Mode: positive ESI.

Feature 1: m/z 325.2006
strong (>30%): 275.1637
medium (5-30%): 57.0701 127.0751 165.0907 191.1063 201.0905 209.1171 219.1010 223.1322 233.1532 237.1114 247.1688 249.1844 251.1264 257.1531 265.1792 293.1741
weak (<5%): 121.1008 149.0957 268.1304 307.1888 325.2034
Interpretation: Composition C18H29O5+; not identified further. Confidence 1.00. Eluted at 16.2 min.
Peaks: 57.0701: C4H9+; 127.0751: C7H11O2+; 149.0957: C10H13O+; 165.0907: C10H13O2+; 191.1063: C12H15O2+; 209.1171: C12H17O3+; 223.1322: C13H19O3+; 233.1532: C15H21O2+ loss of C3H8O3; 237.1114: C13H17O4+ loss of C5H12O; 247.1688: C16H23O2+ loss of C2H6O3; 249.1844: C16H25O2+ loss of C2H4O3; 251.1264: C14H19O4+ loss of C4H10O; 257.1531: C17H21O2+ loss of CH8O3; 265.1792: C16H25O3+ loss of C2H4O2; 275.1637: C17H23O3+ loss of CH6O2; 293.1741: C17H25O4+ loss of CH4O; 325.2034: precursor

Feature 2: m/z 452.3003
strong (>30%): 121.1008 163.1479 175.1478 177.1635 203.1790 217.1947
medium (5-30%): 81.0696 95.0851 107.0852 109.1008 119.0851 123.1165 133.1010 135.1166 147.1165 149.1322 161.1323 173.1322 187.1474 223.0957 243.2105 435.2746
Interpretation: Composition C25H42NO6+; not identified further. Confidence 1.00. Eluted at 15.2 min.
Peaks: 81.0696: C6H9+; 95.0851: C7H11+; 107.0852: C8H11+; 109.1008: C8H13+; 119.0851: C9H11+; 121.1008: C9H13+; 123.1165: C9H15+; 133.1010: C10H13+; 135.1166: C10H15+; 147.1165: C11H15+; 149.1322: C11H17+; 161.1323: C12H17+; 163.1479: C12H19+; 173.1322: C13H17+; 175.1478: C13H19+; 177.1635: C13H21+; 187.1474: C14H19+; 203.1790: C15H23+; 217.1947: C16H25+; 223.0957: C12H15O4+; 243.2105: C18H27+; 435.2746: C25H39O6+ loss of NH3

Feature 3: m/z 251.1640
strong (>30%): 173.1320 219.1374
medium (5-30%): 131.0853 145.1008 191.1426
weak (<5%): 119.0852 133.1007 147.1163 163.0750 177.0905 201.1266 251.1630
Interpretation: Ion C15H23O3+, likely [M+H]+ of C15H22O3; structure open. Confidence 0.96. Eluted at 15.7 min.
Ranked candidates for C15H22O3 [M+H]+: 0.06 C=C1C2CCC(C)(C)C1CCC(=O)C2C(=O)OC; 0.04 3-(2-adamantyl)-2-(methoxymethyl)prop-2-enoic acid, COCC(=CC1C2CC3CC(C2)CC1C3)C(=O)O; 0.90 none of these
Peaks: 131.0853: C10H11+; 145.1008: C11H13+; 173.1320: C13H17+ loss of C2H6O3; 191.1426: C13H19O+ loss of C2H4O2; 219.1374: C14H19O2+ loss of CH4O; 251.1630: precursor

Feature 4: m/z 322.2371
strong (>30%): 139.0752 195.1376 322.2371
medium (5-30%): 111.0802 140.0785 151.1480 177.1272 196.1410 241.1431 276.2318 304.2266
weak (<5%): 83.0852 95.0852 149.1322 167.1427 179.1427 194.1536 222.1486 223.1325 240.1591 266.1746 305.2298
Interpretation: Ion C19H32NO3+, likely [M+H]+ of C19H31NO3; structure open. Confidence 0.99. Eluted at 15.9 min.
Peaks: 111.0802: C7H11O+; 139.0752: C8H11O2+; 151.1480: C11H19+; 177.1272: C12H17O+; 195.1376: C12H19O2+; 276.2318: C18H30NO+ loss of CH2O2; 304.2266: C19H30NO2+ loss of H2O; 322.2371: precursor

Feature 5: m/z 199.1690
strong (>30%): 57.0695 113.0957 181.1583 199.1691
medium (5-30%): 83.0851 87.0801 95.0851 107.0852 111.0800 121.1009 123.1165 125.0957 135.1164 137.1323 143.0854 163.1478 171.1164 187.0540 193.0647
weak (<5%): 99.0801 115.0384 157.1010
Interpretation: Composition C12H23O2+; not identified further. Confidence 1.00. Eluted at 15.9 min.
Peaks: 57.0695: C4H9+; 83.0851: C6H11+; 87.0801: C5H11O+; 95.0851: C7H11+; 99.0801: C6H11O+; 107.0852: C8H11+ loss of C4H12O2; 111.0800: C7H11O+ loss of C5H12O; 113.0957: C7H13O+ loss of C5H10O; 121.1009: C9H13+ loss of C3H10O2; 123.1165: C9H15+ loss of C3H8O2; 125.0957: C8H13O+ loss of C4H10O; 135.1164: C10H15+ loss of C2H8O2; 137.1323: C10H17+ loss of C2H6O2; 163.1478: C12H19+ loss of 2 H2O; 181.1583: C12H21O+ loss of H2O; 199.1691: precursor

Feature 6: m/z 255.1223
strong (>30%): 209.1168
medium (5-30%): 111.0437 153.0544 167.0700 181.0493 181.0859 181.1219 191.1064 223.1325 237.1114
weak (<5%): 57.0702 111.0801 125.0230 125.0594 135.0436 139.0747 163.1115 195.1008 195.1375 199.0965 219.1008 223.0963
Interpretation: Ion C13H19O5+, likely [M+H]+ of C13H18O5; structure open. Confidence 0.93. Eluted at 14.9 min.
Ranked candidates for C13H18O5 [M+H]+: 0.26 CC(=O)C(CC(=O)O)C1=C(O)CC(C)(C)CC1=O; 0.22 CC1(C)CC(=O)C(=C(O)CCCC(=O)O)C(=O)C1; 0.09 CC1(C)CC2(C)CC(=O)C1C(C(=O)O)C2C(=O)O; 0.43 none of these
Peaks: 111.0437: C6H7O2+; 111.0801: C7H11O+; 153.0544: C8H9O3+; 167.0700: C9H11O3+ loss of C4H8O2; 181.0493: C9H9O4+ loss of C4H10O; 181.0859: C10H13O3+ loss of C3H6O2; 181.1219: C11H17O2+ loss of C2H2O3; 191.1064: C12H15O2+ loss of CH2O2 + H2O; 209.1168: C12H17O3+ loss of CH2O2; 237.1114: C13H17O4+ loss of H2O

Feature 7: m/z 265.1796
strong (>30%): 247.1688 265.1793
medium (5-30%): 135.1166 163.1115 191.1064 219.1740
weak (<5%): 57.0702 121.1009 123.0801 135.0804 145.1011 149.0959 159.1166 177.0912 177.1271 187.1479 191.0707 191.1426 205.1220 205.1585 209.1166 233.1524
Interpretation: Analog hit: Valerenic acid | CC(=CC1CCC(C)C2CCC(C)=C12)C(=O)O | [M+H]+ | delta +30.0106 | +CH2O. 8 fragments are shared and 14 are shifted. Ion C16H25O3+, neutral C16H24O3. Treat the relationship as a lead only. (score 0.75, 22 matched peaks). Eluted at 15.5 min.
Peaks: 121.1009: C9H13+; 123.0801: C8H11O+; 135.0804: C9H11O+; 135.1166: C10H15+; 145.1011: C11H13+; 149.0959: C10H13O+; 159.1166: C12H15+; 163.1115: C11H15O+; 177.0912: C11H13O2+ loss of C5H12O; 177.1271: C12H17O+ loss of C4H8O2; 191.1064: C12H15O2+ loss of C4H10O; 191.1426: C13H19O+ loss of C3H6O2; 205.1220: C13H17O2+ loss of C3H8O; 209.1166: C12H17O3+ loss of C4H8; 219.1740: C15H23O+ loss of CH2O2; 247.1688: C16H23O2+ loss of H2O; 265.1793: precursor

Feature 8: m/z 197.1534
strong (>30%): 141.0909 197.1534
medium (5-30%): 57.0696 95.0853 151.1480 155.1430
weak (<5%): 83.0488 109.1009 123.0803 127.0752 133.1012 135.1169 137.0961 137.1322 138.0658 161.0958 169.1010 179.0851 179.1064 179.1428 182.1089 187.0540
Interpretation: Composition C12H21O2+; not identified further. Confidence 0.99. Eluted at 15.5 min.
Peaks: 57.0696: C4H9+; 95.0853: C7H11+; 123.0803: C8H11O+ loss of C4H10O; 141.0909: C8H13O2+ loss of C4H8; 151.1480: C11H19+ loss of CH2O2; 155.1430: C10H19O+ loss of C2H2O; 197.1534: precursor

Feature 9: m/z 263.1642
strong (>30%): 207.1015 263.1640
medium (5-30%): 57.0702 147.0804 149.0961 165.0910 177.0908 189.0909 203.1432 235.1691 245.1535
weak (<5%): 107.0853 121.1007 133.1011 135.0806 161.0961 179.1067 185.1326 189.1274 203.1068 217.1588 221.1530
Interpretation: Composition C16H23O3+; not identified further. Confidence 1.00. Eluted at 15.6 min.
Peaks: 57.0702: C4H9+; 107.0853: C8H11+; 121.1007: C9H13+; 133.1011: C10H13+; 135.0806: C9H11O+; 147.0804: C10H11O+; 149.0961: C10H13O+; 161.0961: C11H13O+; 165.0910: C10H13O2+ loss of C6H10O; 177.0908: C11H13O2+ loss of C5H10O; 179.1067: C11H15O2+ loss of C5H8O; 185.1326: C14H17+ loss of C2H6O3; 189.0909: C12H13O2+ loss of C4H10O; 189.1274: C13H17O+ loss of C3H6O2; 203.1068: C13H15O2+ loss of C3H8O; 203.1432: C14H19O+ loss of C2H4O2; 207.1015: C12H15O3+ loss of C4H8; 217.1588: C15H21O+ loss of CH2O2; 221.1530: C14H21O2+ loss of C2H2O; 235.1691: C15H23O2+ loss of CO; 245.1535: C16H21O2+ loss of H2O; 263.1640: precursor

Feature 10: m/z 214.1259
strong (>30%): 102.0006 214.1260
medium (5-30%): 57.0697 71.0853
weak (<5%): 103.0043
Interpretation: Best structure, with high confidence: Octhilinone, CCCCCCCCn1sccc1=O (C11H19NOS, [M+H]+). Confidence 0.97. Eluted at 15.2 min.
Ranked candidates for C11H19NOS [M+H]+: 0.97 Octhilinone, CCCCCCCCn1sccc1=O; 0.03 none of these
Peaks: 57.0697: C4H9+; 71.0853: C5H11+; 102.0006: C3H4NOS+; 214.1260: precursor

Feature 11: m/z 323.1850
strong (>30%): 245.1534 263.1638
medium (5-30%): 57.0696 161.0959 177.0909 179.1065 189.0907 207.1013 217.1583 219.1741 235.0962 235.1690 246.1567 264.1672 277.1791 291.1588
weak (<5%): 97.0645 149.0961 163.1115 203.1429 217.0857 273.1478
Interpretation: Composition C18H27O5+; not identified further. Confidence 1.00. Eluted at 15.6 min.
Peaks: 57.0696: C4H9+; 97.0645: C6H9O+; 161.0959: C11H13O+; 177.0909: C11H13O2+; 179.1065: C11H15O2+; 189.0907: C12H13O2+; 203.1429: C14H19O+; 207.1013: C12H15O3+; 217.1583: C15H21O+; 219.1741: C15H23O+; 235.0962: C13H15O4+ loss of C5H12O; 235.1690: C15H23O2+ loss of C3H4O3; 245.1534: C16H21O2+ loss of C2H6O3; 263.1638: C16H23O3+ loss of C2H4O2; 277.1791: C17H25O3+ loss of CH2O2; 291.1588: C17H23O4+ loss of CH4O

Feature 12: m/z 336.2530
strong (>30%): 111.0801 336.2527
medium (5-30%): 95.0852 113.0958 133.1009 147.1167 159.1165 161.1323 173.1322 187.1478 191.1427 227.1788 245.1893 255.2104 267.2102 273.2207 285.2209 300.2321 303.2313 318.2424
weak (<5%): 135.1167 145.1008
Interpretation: Composition C20H34NO3+; not identified further. Confidence 1.00. Eluted at 15.5 min.
Peaks: 95.0852: C7H11+; 111.0801: C7H11O+; 113.0958: C7H13O+; 133.1009: C10H13+; 135.1167: C10H15+; 145.1008: C11H13+; 147.1167: C11H15+; 159.1165: C12H15+; 161.1323: C12H17+; 173.1322: C13H17+; 187.1478: C14H19+; 191.1427: C13H19O+; 227.1788: C17H23+; 245.1893: C17H25O+ loss of C3H9NO2; 255.2104: C19H27+ loss of CH7NO3; 273.2207: C19H29O+ loss of CH5NO2; 300.2321: C20H30NO+ loss of 2 H2O; 318.2424: C20H32NO2+ loss of H2O; 336.2527: precursor

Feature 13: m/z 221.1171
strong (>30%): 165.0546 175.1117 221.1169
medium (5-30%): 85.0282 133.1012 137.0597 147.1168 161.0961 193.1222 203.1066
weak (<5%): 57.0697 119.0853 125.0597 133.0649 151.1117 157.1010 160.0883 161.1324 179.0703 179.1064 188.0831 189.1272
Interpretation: Composition C13H17O3+; not identified further. Confidence 1.00. Eluted at 16.0 min.
Peaks: 57.0697: C4H9+; 85.0282: C4H5O2+; 119.0853: C9H11+; 125.0597: C7H9O2+ loss of C6H8O; 133.1012: C10H13+ loss of C3H4O3; 137.0597: C8H9O2+ loss of C5H8O; 147.1168: C11H15+ loss of C2H2O3; 151.1117: C10H15O+ loss of C3H2O2; 157.1010: C12H13+ loss of CH2O2 + H2O; 161.0961: C11H13O+ loss of C2H4O2; 165.0546: C9H9O3+ loss of C4H8; 175.1117: C12H15O+ loss of CH2O2; 179.1064: C11H15O2+ loss of C2H2O; 193.1222: C12H17O2+ loss of CO; 203.1066: C13H15O2+ loss of H2O; 221.1169: precursor

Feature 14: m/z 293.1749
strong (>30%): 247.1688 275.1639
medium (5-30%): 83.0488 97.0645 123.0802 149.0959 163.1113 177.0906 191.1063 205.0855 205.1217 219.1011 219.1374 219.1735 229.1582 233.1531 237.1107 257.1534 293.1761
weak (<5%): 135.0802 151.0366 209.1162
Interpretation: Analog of Terrecyclic Acid (C=C1C(=O)CC2C3CCC(C(=O)O)C12CC3(C)C); mass difference +44.0262, +C2H4O. 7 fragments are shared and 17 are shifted. That gives C17H24O4 ([M+H]+). The scaffold is a hypothesis. Eluted at 15.3 min.
Peaks: 123.0802: C8H11O+; 149.0959: C10H13O+; 163.1113: C11H15O+; 177.0906: C11H13O2+; 191.1063: C12H15O2+; 205.1217: C13H17O2+ loss of C4H8O2; 209.1162: C12H17O3+ loss of C5H8O; 219.1011: C13H15O3+ loss of C4H10O; 219.1374: C14H19O2+ loss of C3H6O2; 219.1735: C15H23O+ loss of C2H2O3; 229.1582: C16H21O+ loss of CH2O2 + H2O; 233.1531: C15H21O2+ loss of C2H4O2; 237.1107: C13H17O4+ loss of C4H8; 247.1688: C16H23O2+ loss of CH2O2; 257.1534: C17H21O2+ loss of 2 H2O; 275.1639: C17H23O3+ loss of H2O; 293.1761: precursor

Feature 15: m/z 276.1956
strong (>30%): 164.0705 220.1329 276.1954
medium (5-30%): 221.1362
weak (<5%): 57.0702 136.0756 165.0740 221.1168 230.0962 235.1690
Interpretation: Composition C17H26NO2+; not identified further. Confidence 1.00. Eluted at 16.1 min.
Peaks: 164.0705: C9H10NO2+; 220.1329: C13H18NO2+ loss of C4H8; 276.1954: precursor

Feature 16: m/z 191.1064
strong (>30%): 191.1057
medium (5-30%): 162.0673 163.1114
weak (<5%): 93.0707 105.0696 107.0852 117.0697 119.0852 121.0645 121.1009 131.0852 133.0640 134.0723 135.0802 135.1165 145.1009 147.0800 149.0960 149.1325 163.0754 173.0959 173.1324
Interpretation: Composition C12H15O2+; not identified further. Confidence 1.00. Eluted at 15.8 min.
Peaks: 105.0696: C8H9+ loss of C4H6O2; 107.0852: C8H11+ loss of C4H4O2; 117.0697: C9H9+ loss of C3H6O2; 119.0852: C9H11+ loss of C3H4O2; 121.0645: C8H9O+ loss of C4H6O; 121.1009: C9H13+ loss of C3H2O2; 131.0852: C10H11+ loss of C2H4O2; 133.0640: C9H9O+ loss of C3H6O; 134.0723: C9H10O+•; 135.0802: C9H11O+ loss of C3H4O; 135.1165: C10H15+ loss of C2O2; 145.1009: C11H13+ loss of CH2O2; 147.0800: C10H11O+ loss of C2H4O; 149.0960: C10H13O+ loss of C2H2O; 162.0673: C10H10O2+•; 163.0754: C10H11O2+ loss of C2H4; 163.1114: C11H15O+ loss of CO; 173.0959: C12H13O+ loss of H2O; 191.1057: precursor

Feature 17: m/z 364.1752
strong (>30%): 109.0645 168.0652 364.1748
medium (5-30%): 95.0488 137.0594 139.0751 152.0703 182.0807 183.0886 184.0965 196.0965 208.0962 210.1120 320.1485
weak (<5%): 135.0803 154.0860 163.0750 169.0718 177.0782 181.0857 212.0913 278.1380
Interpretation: Composition C19H26NO6+; not identified further. Confidence 0.94. Eluted at 16.1 min.
Peaks: 95.0488: C6H7O+; 109.0645: C7H9O+; 135.0803: C9H11O+; 137.0594: C8H9O2+; 139.0751: C8H11O2+; 152.0703: C8H10NO2+; 154.0860: C8H12NO2+; 163.0750: C10H11O2+; 168.0652: C8H10NO3+; 181.0857: C10H13O3+; 182.0807: C9H12NO3+; 183.0886: C9H13NO3+•; 184.0965: C9H14NO3+; 196.0965: C10H14NO3+; 208.0962: C11H14NO3+; 210.1120: C11H16NO3+; 212.0913: C10H14NO4+; 278.1380: C15H20NO4+ loss of C4H6O2; 320.1485: C17H22NO5+ loss of C2H4O; 364.1748: precursor

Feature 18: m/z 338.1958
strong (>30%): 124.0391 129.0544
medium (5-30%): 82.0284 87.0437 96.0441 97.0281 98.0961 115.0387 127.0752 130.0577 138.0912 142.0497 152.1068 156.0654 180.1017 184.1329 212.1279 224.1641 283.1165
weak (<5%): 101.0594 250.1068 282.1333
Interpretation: Composition C18H28NO5+; not identified further. Confidence 0.98. Eluted at 15.9 min.
Peaks: 82.0284: C4H4NO+; 87.0437: C4H7O2+; 96.0441: C5H6NO+; 97.0281: C5H5O2+; 98.0961: C6H12N+; 101.0594: C5H9O2+; 115.0387: C5H7O3+; 124.0391: C6H6NO2+; 127.0752: C7H11O2+; 129.0544: C6H9O3+; 138.0912: C8H12NO+; 142.0497: C6H8NO3+; 152.1068: C9H14NO+; 156.0654: C7H10NO3+; 180.1017: C10H14NO2+; 184.1329: C10H18NO2+; 212.1279: C11H18NO3+; 224.1641: C13H22NO2+; 250.1068: C13H16NO4+ loss of C5H12O; 282.1333: C14H20NO5+ loss of C4H8

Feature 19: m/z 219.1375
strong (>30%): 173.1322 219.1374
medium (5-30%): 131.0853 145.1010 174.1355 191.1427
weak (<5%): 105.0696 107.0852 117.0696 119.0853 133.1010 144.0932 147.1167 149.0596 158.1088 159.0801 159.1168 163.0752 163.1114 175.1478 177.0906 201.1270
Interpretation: Composition C14H19O2+; not identified further. Confidence 1.00. Eluted at 15.7 min.
Peaks: 119.0853: C9H11+; 131.0853: C10H11+ loss of C4H8O2; 145.1010: C11H13+ loss of C3H6O2; 173.1322: C13H17+ loss of CH2O2; 191.1427: C13H19O+ loss of CO; 219.1374: precursor

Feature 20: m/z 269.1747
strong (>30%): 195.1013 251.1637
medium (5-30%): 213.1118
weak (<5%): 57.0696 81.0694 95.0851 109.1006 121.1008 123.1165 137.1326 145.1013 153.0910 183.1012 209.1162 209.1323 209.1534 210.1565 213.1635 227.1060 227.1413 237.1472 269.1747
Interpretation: Ion C15H25O4+, likely [M+H]+ of C15H24O4; structure open. Confidence 0.96. Eluted at 15.2 min.
Peaks: 195.1013: C11H15O3+ loss of C4H10O; 209.1534: C13H21O2+ loss of C2H4O2; 213.1118: C11H17O4+ loss of C4H8; 251.1637: C15H23O3+ loss of H2O; 269.1747: precursor

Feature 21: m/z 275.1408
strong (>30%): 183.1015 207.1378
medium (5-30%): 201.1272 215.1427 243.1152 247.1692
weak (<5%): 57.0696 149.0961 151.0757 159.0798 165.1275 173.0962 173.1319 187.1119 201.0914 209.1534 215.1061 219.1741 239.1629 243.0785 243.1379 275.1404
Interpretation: No confident match or formula. Eluted at 15.2 min.

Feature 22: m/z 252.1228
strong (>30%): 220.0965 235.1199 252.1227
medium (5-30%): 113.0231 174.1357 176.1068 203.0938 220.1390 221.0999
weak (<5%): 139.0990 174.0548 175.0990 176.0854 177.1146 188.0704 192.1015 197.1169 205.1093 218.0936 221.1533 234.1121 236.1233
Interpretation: Ion C13H18NO4+, likely [M+H]+ of C13H17NO4; structure open. Confidence 0.95. Eluted at 15.6 min.
Peaks: 113.0231: C5H5O3+; 176.1068: C11H14NO+ loss of C2H4O3; 220.0965: C12H14NO3+ loss of CH4O; 235.1199: C13H17NO3+•; 252.1227: precursor

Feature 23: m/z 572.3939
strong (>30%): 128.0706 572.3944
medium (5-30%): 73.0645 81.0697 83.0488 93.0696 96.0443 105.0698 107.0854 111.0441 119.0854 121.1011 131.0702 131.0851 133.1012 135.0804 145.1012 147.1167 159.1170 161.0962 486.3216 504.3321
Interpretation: Composition C34H54NO6+; not identified further. Confidence 0.99. Eluted at 15.5 min.
Peaks: 73.0645: C4H9O+; 81.0697: C6H9+; 83.0488: C5H7O+; 93.0696: C7H9+; 96.0443: C5H6NO+; 105.0698: C8H9+; 107.0854: C8H11+; 111.0441: C6H7O2+; 119.0854: C9H11+; 121.1011: C9H13+; 128.0706: C6H10NO2+; 131.0702: C6H11O3+; 131.0851: C10H11+; 133.1012: C10H13+; 135.0804: C9H11O+; 145.1012: C11H13+; 147.1167: C11H15+; 159.1170: C12H15+; 161.0962: C11H13O+; 486.3216: C29H44NO5+ loss of C5H10O; 504.3321: C29H46NO6+ loss of C5H8; 572.3944: precursor

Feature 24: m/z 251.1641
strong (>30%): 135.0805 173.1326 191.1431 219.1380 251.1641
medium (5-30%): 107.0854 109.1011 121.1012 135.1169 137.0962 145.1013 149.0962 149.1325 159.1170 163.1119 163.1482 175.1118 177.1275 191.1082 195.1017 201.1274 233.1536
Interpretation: Composition C15H23O3+; not identified further. Confidence 1.00. May be an in-source fragment of scan 20. Eluted at 15.2 min.
Peaks: 107.0854: C8H11+; 109.1011: C8H13+; 121.1012: C9H13+; 135.0805: C9H11O+; 135.1169: C10H15+; 137.0962: C9H13O+; 145.1013: C11H13+; 149.0962: C10H13O+; 149.1325: C11H17+; 159.1170: C12H15+ loss of C3H8O3; 163.1119: C11H15O+ loss of C4H8O2; 163.1482: C12H19+ loss of C3H4O3; 173.1326: C13H17+ loss of C2H6O3; 175.1118: C12H15O+ loss of C3H8O2; 177.1275: C12H17O+ loss of C3H6O2; 191.1431: C13H19O+ loss of C2H4O2; 195.1017: C11H15O3+ loss of C4H8; 201.1274: C14H17O+ loss of CH6O2; 219.1380: C14H19O2+ loss of CH4O; 233.1536: C15H21O2+ loss of H2O; 251.1641: precursor

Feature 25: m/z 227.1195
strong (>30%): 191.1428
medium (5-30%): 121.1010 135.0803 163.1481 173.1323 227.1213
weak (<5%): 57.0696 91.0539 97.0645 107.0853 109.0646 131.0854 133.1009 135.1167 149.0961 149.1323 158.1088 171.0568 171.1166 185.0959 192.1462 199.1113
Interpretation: Ion C13H20ClO+, likely [M+H]+ of C13H19ClO; structure open. Confidence 0.95. Eluted at 15.5 min.
Peaks: 57.0696: C4H9+; 121.1010: C9H13+; 135.0803: C9H11O+ loss of C4H9Cl; 163.1481: C12H19+ loss of CHClO; 173.1323: C13H17+ loss of H3ClO; 191.1428: C13H19O+ loss of HCl; 227.1213: precursor

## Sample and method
Organism: Ostreopsis
Mass spectrometer: LTQ Orbitrap Elite
Extract: PPL solid phase extraction at pH 2
Material: culture supernatant
Study: Non-targted LC-MS/MS of Ostreopsis exometabolome from culture PPL extracts and PLTX standard
